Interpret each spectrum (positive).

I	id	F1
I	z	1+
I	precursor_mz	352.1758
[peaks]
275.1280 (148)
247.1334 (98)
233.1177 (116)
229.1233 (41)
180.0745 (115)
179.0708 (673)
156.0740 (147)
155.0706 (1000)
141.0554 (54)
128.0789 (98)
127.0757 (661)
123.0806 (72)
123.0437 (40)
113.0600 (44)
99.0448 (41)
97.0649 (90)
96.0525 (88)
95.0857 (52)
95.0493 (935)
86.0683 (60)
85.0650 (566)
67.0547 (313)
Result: Ion C18H26NO6+, likely [M+NH4]+ of C18H22O6; structure open. Estimated probability 0.96. Retention time: 330 s.
Annotated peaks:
  275.1280: C16H19O4+
  247.1334: C15H19O3+
  233.1177: C14H17O3+
  229.1233: C15H17O2+
  179.0708: C10H11O3+
  155.0706: C8H11O3+
  141.0554: C7H9O3+
  127.0757: C7H11O2+
  123.0437: C7H7O2+
  113.0600: C6H9O2+
  99.0448: C5H7O2+
  97.0649: C6H9O+
  95.0857: C7H11+
  95.0493: C6H7O+
  85.0650: C5H9O+
  67.0547: C5H7+

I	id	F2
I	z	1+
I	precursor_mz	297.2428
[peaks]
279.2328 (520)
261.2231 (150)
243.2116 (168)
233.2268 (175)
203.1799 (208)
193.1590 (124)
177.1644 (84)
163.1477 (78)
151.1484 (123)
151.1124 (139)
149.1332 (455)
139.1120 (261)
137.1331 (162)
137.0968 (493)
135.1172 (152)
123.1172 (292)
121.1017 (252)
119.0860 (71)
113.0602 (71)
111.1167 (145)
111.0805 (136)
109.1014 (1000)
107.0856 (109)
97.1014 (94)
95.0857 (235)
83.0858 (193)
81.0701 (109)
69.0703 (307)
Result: Ion formula C18H33O3+; adduct and structure open. Estimated probability 1.00. Retention time: 341 s.
Annotated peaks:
  279.2328: C18H31O2+
  261.2231: C18H29O+
  243.2116: C18H27+
  233.2268: C17H29+
  203.1799: C15H23+
  193.1590: C13H21O+
  177.1644: C13H21+
  163.1477: C12H19+
  151.1484: C11H19+
  151.1124: C10H15O+
  149.1332: C11H17+
  139.1120: C9H15O+
  137.1331: C10H17+
  137.0968: C9H13O+
  135.1172: C10H15+
  123.1172: C9H15+
  121.1017: C9H13+
  119.0860: C9H11+
  113.0602: C6H9O2+
  111.1167: C8H15+
  111.0805: C7H11O+
  109.1014: C8H13+
  107.0856: C8H11+
  97.1014: C7H13+
  95.0857: C7H11+
  83.0858: C6H11+
  81.0701: C6H9+
  69.0703: C5H9+

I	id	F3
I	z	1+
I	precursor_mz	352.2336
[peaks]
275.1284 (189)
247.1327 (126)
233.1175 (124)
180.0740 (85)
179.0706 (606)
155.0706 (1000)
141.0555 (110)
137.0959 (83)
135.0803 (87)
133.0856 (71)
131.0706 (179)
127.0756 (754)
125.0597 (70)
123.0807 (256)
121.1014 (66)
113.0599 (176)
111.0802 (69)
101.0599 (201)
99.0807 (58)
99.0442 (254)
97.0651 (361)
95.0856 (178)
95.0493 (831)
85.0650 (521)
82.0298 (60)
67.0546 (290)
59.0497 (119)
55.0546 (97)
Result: Ion C16H34NO7+, likely [M+NH4]+ of C16H30O7; structure open. Estimated probability 0.97. Retention time: 331 s.
Annotated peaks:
  179.0706: C10H11O3+
  155.0706: C8H11O3+
  141.0555: C7H9O3+
  137.0959: C9H13O+
  135.0803: C9H11O+
  133.0856: C6H13O3+
  131.0706: C6H11O3+
  127.0756: C7H11O2+
  125.0597: C7H9O2+
  121.1014: C9H13+
  113.0599: C6H9O2+
  111.0802: C7H11O+
  101.0599: C5H9O2+
  99.0807: C6H11O+
  99.0442: C5H7O2+
  97.0651: C6H9O+
  95.0856: C7H11+
  95.0493: C6H7O+
  85.0650: C5H9O+
  67.0546: C5H7+
  59.0497: C3H7O+
  55.0546: C4H7+

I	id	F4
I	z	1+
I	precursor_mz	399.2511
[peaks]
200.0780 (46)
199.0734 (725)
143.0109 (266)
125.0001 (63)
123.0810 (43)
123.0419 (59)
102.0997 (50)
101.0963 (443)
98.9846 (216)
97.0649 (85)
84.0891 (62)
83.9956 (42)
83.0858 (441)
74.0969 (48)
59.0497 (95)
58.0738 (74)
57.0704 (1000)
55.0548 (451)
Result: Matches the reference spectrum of Tri(butoxyethyl)phosphate. Formula C18H39O7P, ion [M+H]+, structure CCCCOCCOP(=O)(OCCOCCCC)OCCOCCCC. Compound class: Organic acids and derivatives > Organic phosphoric acids and derivatives. Retention time: 360 s.
Annotated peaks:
  199.0734: C6H16O5P+
  143.0109: C2H8O5P+
  125.0001: C2H6O4P+
  101.0963: C6H13O+
  98.9846: H4O4P+
  83.0858: C6H11+
  59.0497: C3H7O+
  57.0704: C4H9+
  55.0548: C4H7+

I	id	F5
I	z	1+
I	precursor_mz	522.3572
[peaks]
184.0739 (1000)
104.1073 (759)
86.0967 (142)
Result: lysophosphatidylcholine; LPC 18:1; C26H52NO7P; [M+H]+. Retention time: 351 s.
Annotated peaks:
  184.0739: C5H15NO4P+
  104.1073: C5H14NO+
  86.0967: C5H12N+

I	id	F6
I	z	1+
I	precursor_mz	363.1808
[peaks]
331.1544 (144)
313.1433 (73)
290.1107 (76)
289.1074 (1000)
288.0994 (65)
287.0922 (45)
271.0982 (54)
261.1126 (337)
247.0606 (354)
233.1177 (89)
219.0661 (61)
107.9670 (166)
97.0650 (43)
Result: Ion C20H27O6+, likely [M+H]+ of C20H26O6; structure open. Estimated probability 0.96. Retention time: 349 s.
Annotated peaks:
  331.1544: C19H23O5+
  313.1433: C19H21O4+
  289.1074: C16H17O5+
  261.1126: C15H17O4+
  247.0606: C13H11O5+
  233.1177: C14H17O3+
  219.0661: C12H11O4+
  97.0650: C6H9O+

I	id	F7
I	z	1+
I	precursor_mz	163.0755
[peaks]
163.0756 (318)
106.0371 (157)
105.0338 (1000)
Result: Ion formula C10H11O2+; adduct and structure open. Possibly formed in the source. Estimated probability 1.00. Retention time: 357 s.
Annotated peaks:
  163.0756: C10H11O2+ (precursor)
  105.0338: C7H5O+

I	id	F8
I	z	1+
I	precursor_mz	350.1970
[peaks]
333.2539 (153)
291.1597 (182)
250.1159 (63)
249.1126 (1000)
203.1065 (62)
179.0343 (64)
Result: Ion C19H28NO5+, likely [M+NH4]+ of C19H24O5; structure open. Likely class: Coumarins and derivatives. Estimated probability 0.93. Retention time: 339 s.
Annotated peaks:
  291.1597: C17H23O4+
  249.1126: C14H17O4+
  203.1065: C13H15O2+
  179.0343: C9H7O4+

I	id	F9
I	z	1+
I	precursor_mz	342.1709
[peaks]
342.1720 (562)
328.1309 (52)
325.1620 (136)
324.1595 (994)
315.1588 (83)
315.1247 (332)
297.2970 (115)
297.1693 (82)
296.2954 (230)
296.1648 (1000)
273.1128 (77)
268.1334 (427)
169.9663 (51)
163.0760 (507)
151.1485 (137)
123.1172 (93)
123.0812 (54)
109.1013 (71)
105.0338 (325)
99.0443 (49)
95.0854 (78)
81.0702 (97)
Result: Ion formula C20H24NO4+; adduct and structure open. Estimated probability 1.00. Retention time: 339 s.
Annotated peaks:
  342.1720: C20H24NO4+ (precursor)
  324.1595: C20H22NO3+
  315.1588: C19H23O4+
  296.1648: C19H22NO2+
  273.1128: C16H17O4+
  268.1334: C17H18NO2+
  163.0760: C10H11O2+
  151.1485: C11H19+
  123.1172: C9H15+
  109.1013: C8H13+
  105.0338: C7H5O+
  99.0443: C5H7O2+
  95.0854: C7H11+
  81.0702: C6H9+

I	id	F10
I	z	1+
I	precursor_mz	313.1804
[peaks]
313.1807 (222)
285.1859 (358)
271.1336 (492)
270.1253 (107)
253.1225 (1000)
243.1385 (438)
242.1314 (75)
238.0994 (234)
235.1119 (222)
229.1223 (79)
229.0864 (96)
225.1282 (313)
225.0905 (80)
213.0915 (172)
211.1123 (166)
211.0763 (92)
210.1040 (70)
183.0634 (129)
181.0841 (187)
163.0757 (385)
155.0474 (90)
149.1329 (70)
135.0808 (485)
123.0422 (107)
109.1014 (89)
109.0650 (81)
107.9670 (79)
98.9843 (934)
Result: Ion C20H25O3+, likely [M+H]+ of C20H24O3; structure open. Estimated probability 0.93. Retention time: 340 s.
Annotated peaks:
  313.1807: C20H25O3+ (precursor)
  285.1859: C19H25O2+
  271.1336: C17H19O3+
  270.1253: C17H18O3+•
  253.1225: C17H17O2+
  243.1385: C16H19O2+
  238.0994: C16H14O2+•
  235.1119: C17H15O+
  229.1223: C15H17O2+
  229.0864: C14H13O3+
  225.1282: C16H17O+
  213.0915: C14H13O2+
  211.1123: C15H15O+
  211.0763: C14H11O2+
  163.0757: C10H11O2+
  149.1329: C11H17+
  135.0808: C9H11O+
  109.1014: C8H13+
  109.0650: C7H9O+

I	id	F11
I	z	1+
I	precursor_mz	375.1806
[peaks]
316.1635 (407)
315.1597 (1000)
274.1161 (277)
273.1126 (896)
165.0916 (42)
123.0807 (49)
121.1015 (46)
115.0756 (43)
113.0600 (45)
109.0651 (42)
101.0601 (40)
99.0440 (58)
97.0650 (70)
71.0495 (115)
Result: Ion C21H27O6+, likely [M+H]+ of C21H26O6; structure open. Estimated probability 0.96. Retention time: 327 s.
Annotated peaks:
  315.1597: C19H23O4+
  273.1126: C16H17O4+
  165.0916: C10H13O2+
  121.1015: C9H13+
  115.0756: C6H11O2+
  113.0600: C6H9O2+
  109.0651: C7H9O+
  101.0601: C5H9O2+
  99.0440: C5H7O2+
  97.0650: C6H9O+
  71.0495: C4H7O+

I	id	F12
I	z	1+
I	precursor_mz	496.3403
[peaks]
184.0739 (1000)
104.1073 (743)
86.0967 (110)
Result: Lipid: LPC 16:0 (C24H50NO7P, [M+H]+). Branching and the place of the chain on the backbone are not determined. Retention time: 341 s.
Annotated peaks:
  184.0739: C5H15NO4P+
  104.1073: C5H14NO+
  86.0967: C5H12N+

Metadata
Species: Homo sapiens
Instrument: Q Exactive
Study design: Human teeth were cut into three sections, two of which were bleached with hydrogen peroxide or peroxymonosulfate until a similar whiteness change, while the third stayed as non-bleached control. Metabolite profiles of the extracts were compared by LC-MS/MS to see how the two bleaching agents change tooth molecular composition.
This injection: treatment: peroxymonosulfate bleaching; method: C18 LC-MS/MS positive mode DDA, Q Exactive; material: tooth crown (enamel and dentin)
Dataset: phase 3 300 human teeth samples
MassIVE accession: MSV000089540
